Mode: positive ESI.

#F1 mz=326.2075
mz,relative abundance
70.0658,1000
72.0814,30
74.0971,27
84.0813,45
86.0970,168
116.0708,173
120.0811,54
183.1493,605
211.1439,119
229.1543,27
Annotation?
Main product ions: 211.1439 C11H19N2O2+, 183.1493 C10H19N2O+, 120.0811 C8H10N+, 116.0708 C5H10NO2+, 86.0970 C5H12N+, 70.0658 C4H8N+. Likely formula C16H27N3O4 ([M+H]+, ion C16H28N3O4+). (p = 0.96). tR 131 s.
Possible structures for C16H27N3O4 [M+H]+ (probability): Pro-Ile-Pro, CCC(C)C(NC(=O)C1CCCN1)C(=O)N1CCCC1C(=O)O, p=15%; Ile-Pro-Pro, CCC(C)C(N)C(=O)N1CCCC1C(=O)N1CCCC1C(=O)O, p=8%; Pro-Leu-Pro, CC(C)CC(NC(=O)C1CCCN1)C(=O)N1CCCC1C(=O)O, p=7%; not listed, p=70%

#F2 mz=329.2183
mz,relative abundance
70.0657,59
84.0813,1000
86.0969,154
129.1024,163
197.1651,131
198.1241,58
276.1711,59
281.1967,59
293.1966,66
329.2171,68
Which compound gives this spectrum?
Fragment formulas: 276.1711 C15H22N3O2+, 197.1651 C11H21N2O+, 129.1024 C6H13N2O+, 86.0969 C5H12N+, 84.0813 C5H10N+, 70.0657 C4H8N+. Composition C15H29N4O4+; not identified further. (p = 0.96). tR 140 s.

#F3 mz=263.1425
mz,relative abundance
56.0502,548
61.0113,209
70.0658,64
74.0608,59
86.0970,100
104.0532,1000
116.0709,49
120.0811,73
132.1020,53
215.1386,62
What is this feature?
Main product ions: 104.0532 C4H10NS+, 56.0502 C3H6N+. Likely formula C11H22N2O3S ([M+H]+, ion C11H23N2O3S+). (p = 0.99). tR 141 s.
Possible structures for C11H22N2O3S [M+H]+ (probability): methionylisoleucine, CCC(C)C(NC(=O)C(N)CCSC)C(=O)O, p=42%; Met-Leu, CSCCC(N)C(=O)NC(CC(C)C)C(=O)O, p=17%; not listed, p=41%

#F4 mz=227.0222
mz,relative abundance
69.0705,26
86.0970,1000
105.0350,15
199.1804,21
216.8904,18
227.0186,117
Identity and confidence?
No confident match or formula. tR 150 s.

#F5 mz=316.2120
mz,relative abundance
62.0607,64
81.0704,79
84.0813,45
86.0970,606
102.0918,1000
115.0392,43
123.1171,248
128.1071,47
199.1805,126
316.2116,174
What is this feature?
Main product ions: 128.1071 C7H14NO+, 123.1171 C9H15+, 102.0918 C5H12NO+, 86.0970 C5H12N+, 81.0704 C6H9+, 62.0607 C2H8NO+. Likely formula C16H29NO5 ([M+H]+, ion C16H30NO5+). (p = 0.95). tR 152 s.
Possible structures for C16H29NO5 [M+H]+ (probability): COC(=O)CCC(=O)OCCN1C(C)(C)CC(O)CC1(C)C, p=10%; CC1(C)CC(OC(=O)CCCC(=O)O)CC(C)(C)N1CCO (in silico), p=4%; COC(=O)CCC(=O)OC1CC(C)(C)N(CCO)C(C)(C)C1 (in silico), p=4%; not listed, p=82%

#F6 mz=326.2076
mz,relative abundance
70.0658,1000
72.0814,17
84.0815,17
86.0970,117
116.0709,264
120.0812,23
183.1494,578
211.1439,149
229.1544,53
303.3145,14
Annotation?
Peaks explained: 183.1494 C10H19N2O+, 116.0709 C5H10NO2+, 70.0658 C4H8N+. Likely formula C16H27N3O4 ([M+H]+, ion C16H28N3O4+). (p = 0.97). tR 155 s.
Possible structures for C16H27N3O4 [M+H]+ (probability): Pro-Ile-Pro, CCC(C)C(NC(=O)C1CCCN1)C(=O)N1CCCC1C(=O)O, p=15%; Ile-Pro-Pro, CCC(C)C(N)C(=O)N1CCCC1C(=O)N1CCCC1C(=O)O, p=8%; Pro-Leu-Pro, CC(C)CC(NC(=O)C1CCCN1)C(=O)N1CCCC1C(=O)O, p=7%; not listed, p=70%

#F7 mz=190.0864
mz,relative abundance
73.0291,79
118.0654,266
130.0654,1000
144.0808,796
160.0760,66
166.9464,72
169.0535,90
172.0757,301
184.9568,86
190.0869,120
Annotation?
Fragments: 172.0757 C11H10NO+, 160.0760 C10H10NO+, 144.0808 C10H10N+, 130.0654 C9H8N+, 118.0654 C8H8N+, 73.0291 C3H5O2+. Likely formula C11H11NO2 ([M+H]+, ion C11H12NO2+). (p = 0.90). tR 156 s.
Possible structures for C11H11NO2 [M+H]+ (probability): 2-hydroxy-3-(1H-indol-3-yl)propanal, O=CC(O)Cc1c[nH]c2ccccc12, p=25%; 2-hydroxy-3-(1H-indol-2-yl)propanal, O=CC(O)Cc1cc2ccccc2[nH]1, p=5%; not listed, p=70%

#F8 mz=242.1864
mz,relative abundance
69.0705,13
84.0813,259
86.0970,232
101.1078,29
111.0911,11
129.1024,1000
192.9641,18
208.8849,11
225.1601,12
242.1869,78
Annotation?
Peaks explained: 129.1024 C6H13N2O+, 86.0970 C5H12N+, 84.0813 C5H10N+. Composition C12H24N3O2+; not identified further. (p = 0.98). tR 160 s.

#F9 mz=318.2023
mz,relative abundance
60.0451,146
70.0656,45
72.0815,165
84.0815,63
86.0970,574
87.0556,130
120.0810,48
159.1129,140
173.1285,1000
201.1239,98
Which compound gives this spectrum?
Likely formula C14H27N3O5 ([M+H]+, ion C14H28N3O5+). (p = 0.98). tR 168 s.
Possible structures for C14H27N3O5 [M+H]+ (probability): Ser-Ile-Val, CCC(C)C(NC(=O)C(N)CO)C(=O)NC(C(=O)O)C(C)C, p=35%; Ser-Leu-Val, CC(C)CC(NC(=O)C(N)CO)C(=O)NC(C(=O)O)C(C)C, p=11%; not listed, p=54%

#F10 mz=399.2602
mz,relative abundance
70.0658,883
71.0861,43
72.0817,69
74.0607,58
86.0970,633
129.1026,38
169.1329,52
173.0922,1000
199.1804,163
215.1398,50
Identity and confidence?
Likely formula C19H34N4O5 ([M+H]+, ion C19H35N4O5+). (p = 0.99). tR 171 s.

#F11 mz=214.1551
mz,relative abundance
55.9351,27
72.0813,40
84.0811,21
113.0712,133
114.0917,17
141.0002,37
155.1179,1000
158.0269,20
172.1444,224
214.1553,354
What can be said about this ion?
Main product ions: 172.1444 C8H18N3O+, 155.1179 C8H15N2O+, 113.0712 C5H9N2O+, 72.0813 C4H10N+. Likely formula C10H19N3O2 ([M+H]+, ion C10H20N3O2+). (p = 0.92). tR 176 s.
Possible structures for C10H19N3O2 [M+H]+ (probability): CC(=O)NCCCCN1CCCNC1=O (in silico), p=13%; not listed, p=87%

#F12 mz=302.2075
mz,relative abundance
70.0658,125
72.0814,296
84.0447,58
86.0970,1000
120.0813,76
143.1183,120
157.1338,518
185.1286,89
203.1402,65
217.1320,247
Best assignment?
Fragments: 157.1338 C8H17N2O+, 86.0970 C5H12N+. Likely formula C14H27N3O4 ([M+H]+, ion C14H28N3O4+). (p = 0.94). tR 178 s.

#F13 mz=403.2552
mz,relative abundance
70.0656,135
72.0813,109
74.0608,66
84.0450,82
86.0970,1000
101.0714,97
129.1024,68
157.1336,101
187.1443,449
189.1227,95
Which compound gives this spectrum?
Peaks explained: 187.1443 C9H19N2O2+, 157.1336 C8H17N2O+, 101.0714 C4H9N2O+, 86.0970 C5H12N+, 72.0813 C4H10N+, 70.0656 C4H8N+. Likely formula C18H34N4O6 ([M+H]+, ion C18H35N4O6+). (p = 0.90). tR 181 s.

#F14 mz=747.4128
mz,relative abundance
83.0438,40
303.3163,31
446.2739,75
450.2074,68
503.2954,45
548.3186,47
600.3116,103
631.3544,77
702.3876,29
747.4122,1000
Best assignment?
Not annotated. tR 199 s.

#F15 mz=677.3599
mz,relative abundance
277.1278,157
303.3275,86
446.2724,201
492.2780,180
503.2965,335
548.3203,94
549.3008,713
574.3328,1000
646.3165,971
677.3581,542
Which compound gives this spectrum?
Unknown. tR 206 s.

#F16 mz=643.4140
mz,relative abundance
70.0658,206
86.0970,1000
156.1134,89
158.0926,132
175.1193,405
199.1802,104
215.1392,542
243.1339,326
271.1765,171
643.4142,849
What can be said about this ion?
Fragment formulas: 215.1392 C10H19N2O3+, 86.0970 C5H12N+. Likely formula C29H54N8O8 ([M+H]+, ion C29H55N8O8+). (p = 0.98). tR 209 s.

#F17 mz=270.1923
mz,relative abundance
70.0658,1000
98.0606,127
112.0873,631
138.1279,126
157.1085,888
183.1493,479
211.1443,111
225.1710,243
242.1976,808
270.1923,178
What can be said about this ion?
Main product ions: 242.1976 C11H24N5O+, 157.1085 C6H13N4O+, 112.0873 C5H10N3+, 70.0658 C4H8N+. Composition C12H24N5O2+; not identified further. (p = 0.99). tR 210 s.

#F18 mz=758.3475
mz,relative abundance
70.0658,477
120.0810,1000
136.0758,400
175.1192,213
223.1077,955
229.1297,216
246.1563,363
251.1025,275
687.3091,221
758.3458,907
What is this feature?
Fragments: 223.1077 C11H15N2O3+, 136.0758 C8H10NO+, 120.0810 C8H10N+, 70.0658 C4H8N+. C40H46F2N7O6+ fits the precursor and fragments; [M+H]+ of C40H45F2N7O6. Structure not assigned. tR 212 s.

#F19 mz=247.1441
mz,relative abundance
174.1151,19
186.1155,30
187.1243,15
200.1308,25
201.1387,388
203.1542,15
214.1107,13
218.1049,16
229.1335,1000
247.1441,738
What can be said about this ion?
Peaks explained: 229.1335 C14H17N2O+, 201.1387 C13H17N2+. Composition C14H19N2O2+; not identified further. (p = 1.00). tR 213 s.

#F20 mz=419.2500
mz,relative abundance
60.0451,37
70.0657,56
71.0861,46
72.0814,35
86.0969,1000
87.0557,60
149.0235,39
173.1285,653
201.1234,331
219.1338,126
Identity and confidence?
Assigned ions: 201.1234 C9H17N2O3+, 173.1285 C8H17N2O2+, 86.0969 C5H12N+. Likely formula C18H34N4O7 ([M+H]+, ion C18H35N4O7+). (p = 0.98). tR 215 s.

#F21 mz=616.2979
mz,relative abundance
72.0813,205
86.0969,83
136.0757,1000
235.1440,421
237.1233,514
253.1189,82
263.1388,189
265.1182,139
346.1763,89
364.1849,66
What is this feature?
Fragment formulas: 237.1233 C12H17N2O3+, 136.0757 C8H10NO+. Likely formula C30H41N5O9 ([M+H]+, ion C30H42N5O9+). (p = 0.98). tR 218 s.
Possible structures for C30H41N5O9 [M+H]+ (probability): CC(NC(=O)C(Cc1ccc(O)cc1)NC(=O)C(NC(=O)C(NC(=O)C(N)Cc1ccc(O)cc1)C(C)C)C(C)O)C(=O)O (in silico), p=15%; not listed, p=85%

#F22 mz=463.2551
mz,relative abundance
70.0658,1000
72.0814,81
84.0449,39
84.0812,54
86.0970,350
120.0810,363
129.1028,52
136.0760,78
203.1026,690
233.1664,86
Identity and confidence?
Fragments: 203.1026 C8H15N2O4+, 120.0810 C8H10N+, 70.0658 C4H8N+. Composition C23H35N4O6+; not identified further. (p = 1.00). tR 223 s.

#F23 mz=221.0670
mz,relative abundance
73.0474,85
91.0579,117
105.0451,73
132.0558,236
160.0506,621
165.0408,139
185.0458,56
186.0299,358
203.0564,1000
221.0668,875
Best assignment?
Main product ions: 203.0564 C9H7N4O2+, 160.0506 C8H6N3O+. [M+H]+, C9H8N4O3, CCC(=O)c1cnc2[nH]c(=O)[nH]c(=O)c2n1, 6-propionylpteridine-2,4(1H,3H)-dione [level 2]. tR 228 s.

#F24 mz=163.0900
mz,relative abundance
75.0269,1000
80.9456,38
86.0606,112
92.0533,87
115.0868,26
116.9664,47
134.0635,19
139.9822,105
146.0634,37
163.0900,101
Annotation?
Assigned ions: 92.0533 C3H10NS+, 86.0606 C4H8NO+, 75.0269 C3H7S+. Composition C6H15N2OS+; not identified further. (p = 1.00). tR 233 s.

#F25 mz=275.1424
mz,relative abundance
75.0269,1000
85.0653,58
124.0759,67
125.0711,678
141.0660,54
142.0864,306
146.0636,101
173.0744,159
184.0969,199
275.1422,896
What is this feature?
Composition C12H23N2O3S+; not identified further. (p = 0.95). tR 235 s.

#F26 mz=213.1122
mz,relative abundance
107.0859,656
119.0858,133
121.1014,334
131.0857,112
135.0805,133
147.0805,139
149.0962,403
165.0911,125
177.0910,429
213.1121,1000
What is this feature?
Peaks explained: 177.0910 C11H13O2+, 149.0962 C10H13O+, 147.0805 C10H11O+, 135.0805 C9H11O+, 121.1014 C9H13+, 107.0859 C8H11+. Likely formula C11H16O4 ([M+H]+, ion C11H17O4+). (p = 0.90). tR 235 s.

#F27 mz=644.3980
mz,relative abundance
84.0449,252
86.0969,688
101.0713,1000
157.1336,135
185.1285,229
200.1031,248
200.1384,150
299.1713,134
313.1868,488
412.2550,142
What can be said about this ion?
Peaks explained: 313.1868 C13H29O8+, 101.0713 C4H9N2O+, 86.0969 C5H12N+. Likely formula C29H53N7O9 ([M+H]+, ion C29H54N7O9+). Likely class: Carboxylic acids and derivatives. (p = 0.96). tR 238 s.

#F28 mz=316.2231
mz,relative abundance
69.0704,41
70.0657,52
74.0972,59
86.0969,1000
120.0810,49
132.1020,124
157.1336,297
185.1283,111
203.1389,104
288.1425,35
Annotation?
Assigned ions: 157.1336 C8H17N2O+, 132.1020 C6H14NO2+, 86.0969 C5H12N+. Likely formula C15H29N3O4 ([M+H]+, ion C15H30N3O4+). (p = 0.98). tR 246 s.
Possible structures for C15H29N3O4 [M+H]+ (probability): Leu-Ala-Leu, CC(C)CC(N)C(=O)NC(C)C(=O)NC(CC(C)C)C(=O)O, p=13%; not listed, p=87%

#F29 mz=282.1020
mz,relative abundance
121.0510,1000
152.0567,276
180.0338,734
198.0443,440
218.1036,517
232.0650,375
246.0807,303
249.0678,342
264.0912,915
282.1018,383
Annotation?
Assigned ions: 264.0912 C11H14N5OS+, 121.0510 C5H5N4+. Likely formula C11H15N5O2S ([M+H]+, ion C11H16N5O2S+). (p = 0.96). tR 251 s.
Possible structures for C11H15N5O2S [M+H]+ (probability): CC(=CCNc1nc(S(C)=O)nc2nc[nH]c12)CO (in silico), p=16%; not listed, p=84%

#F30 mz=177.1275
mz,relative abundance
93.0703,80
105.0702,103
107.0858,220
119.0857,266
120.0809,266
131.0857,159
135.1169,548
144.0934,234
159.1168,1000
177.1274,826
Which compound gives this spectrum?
Fragment formulas: 159.1168 C12H15+, 135.1169 C10H15+, 119.0857 C9H11+, 107.0858 C8H11+. Formula only (level 4): ion C12H17O+; adduct uncertain. tR 253 s.

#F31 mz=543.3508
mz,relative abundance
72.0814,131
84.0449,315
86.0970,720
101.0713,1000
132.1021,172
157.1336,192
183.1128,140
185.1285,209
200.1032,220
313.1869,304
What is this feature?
Assigned ions: 101.0713 C4H9N2O+, 86.0970 C5H12N+, 84.0449 C4H6NO+. Likely formula C25H46N6O7 ([M+H]+, ion C25H47N6O7+). Likely class: Carboxylic acids and derivatives. (p = 0.99). tR 258 s.

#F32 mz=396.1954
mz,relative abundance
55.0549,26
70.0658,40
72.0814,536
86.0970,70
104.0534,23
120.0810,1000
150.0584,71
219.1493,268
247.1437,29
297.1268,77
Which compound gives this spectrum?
Peaks explained: 219.1493 C13H19N2O+, 120.0810 C8H10N+, 72.0814 C4H10N+. Likely formula C19H29N3O4S ([M+H]+, ion C19H30N3O4S+). (p = 0.98). tR 259 s.

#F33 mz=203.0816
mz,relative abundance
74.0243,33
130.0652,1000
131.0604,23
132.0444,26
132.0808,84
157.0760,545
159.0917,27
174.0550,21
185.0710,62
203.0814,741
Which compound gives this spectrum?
Fragment formulas: 157.0760 C10H9N2+, 130.0652 C9H8N+. Composition C11H11N2O2+; not identified further. (p = 1.00). tR 261 s.
Possible structures for C11H10N2O2 [M+H]+ (probability): Imino-tryptophan, N=C(Cc1c[nH]c2ccccc12)C(=O)O, p=11%; not listed, p=89%

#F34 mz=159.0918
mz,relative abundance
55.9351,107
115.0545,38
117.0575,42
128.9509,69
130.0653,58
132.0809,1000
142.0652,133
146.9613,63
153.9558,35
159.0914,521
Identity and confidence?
Fragment formulas: 142.0652 C10H8N+, 132.0809 C9H10N+. Composition C10H11N2+; not identified further. (p = 0.96). tR 261 s.

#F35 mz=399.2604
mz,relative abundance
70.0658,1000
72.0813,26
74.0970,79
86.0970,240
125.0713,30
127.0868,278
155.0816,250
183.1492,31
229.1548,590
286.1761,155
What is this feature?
Main product ions: 229.1548 C11H21N2O3+, 155.0816 C7H11N2O2+, 127.0868 C6H11N2O+, 70.0658 C4H8N+. Level 3: related to the [M+H]+ ion of diprotin A, CCC(C)C(N)C(=O)N1CCCC1C(=O)NC(C(=O)O)C(C)CC, with +C2H3NO (+57.0215 Da). That gives C19H34N4O5 ([M+H]+). The link is tentative. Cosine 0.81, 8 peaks. tR 263 s.

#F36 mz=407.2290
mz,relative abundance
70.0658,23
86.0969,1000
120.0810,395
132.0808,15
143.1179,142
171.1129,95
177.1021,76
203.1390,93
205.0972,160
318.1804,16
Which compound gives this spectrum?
Assigned ions: 205.0972 C11H13N2O2+, 203.1390 C9H19N2O3+, 171.1129 C8H15N2O2+, 143.1179 C7H15N2O+, 120.0810 C8H10N+, 86.0969 C5H12N+. Likely formula C20H30N4O5 ([M+H]+, ion C20H31N4O5+). (p = 0.99). tR 267 s.

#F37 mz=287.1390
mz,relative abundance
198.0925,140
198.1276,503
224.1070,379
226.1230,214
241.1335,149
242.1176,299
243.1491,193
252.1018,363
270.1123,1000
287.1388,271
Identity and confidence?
Assigned ions: 270.1123 C16H16NO3+, 198.1276 C14H16N+. Likely formula C16H18N2O3 ([M+H]+, ion C16H19N2O3+). (p = 0.91). tR 269 s.

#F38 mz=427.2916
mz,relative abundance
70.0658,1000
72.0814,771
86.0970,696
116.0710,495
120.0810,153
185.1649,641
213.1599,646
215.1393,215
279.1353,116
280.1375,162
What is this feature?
Likely formula C21H38N4O5 ([M+H]+, ion C21H39N4O5+). (p = 0.97). tR 269 s.
Possible structures for C21H38N4O5 [M+H]+ (probability): CC(C)CC(N)C(=O)NC(C(=O)NC(C(=O)N1CCCC1C(=O)O)C(C)C)C(C)C (in silico), p=5%; CCC(C)C(N)C(=O)NC(C(=O)NC(C(=O)N1CCCC1C(=O)O)C(C)C)C(C)C (in silico), p=5%; not listed, p=90%

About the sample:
Species: Chlorogloeopsis fritschii PCC 6912
Instrument: Q Exactive HF
Sample: setting: shaking flask culture; material: culture supernatant; extract: solid phase extraction
Title: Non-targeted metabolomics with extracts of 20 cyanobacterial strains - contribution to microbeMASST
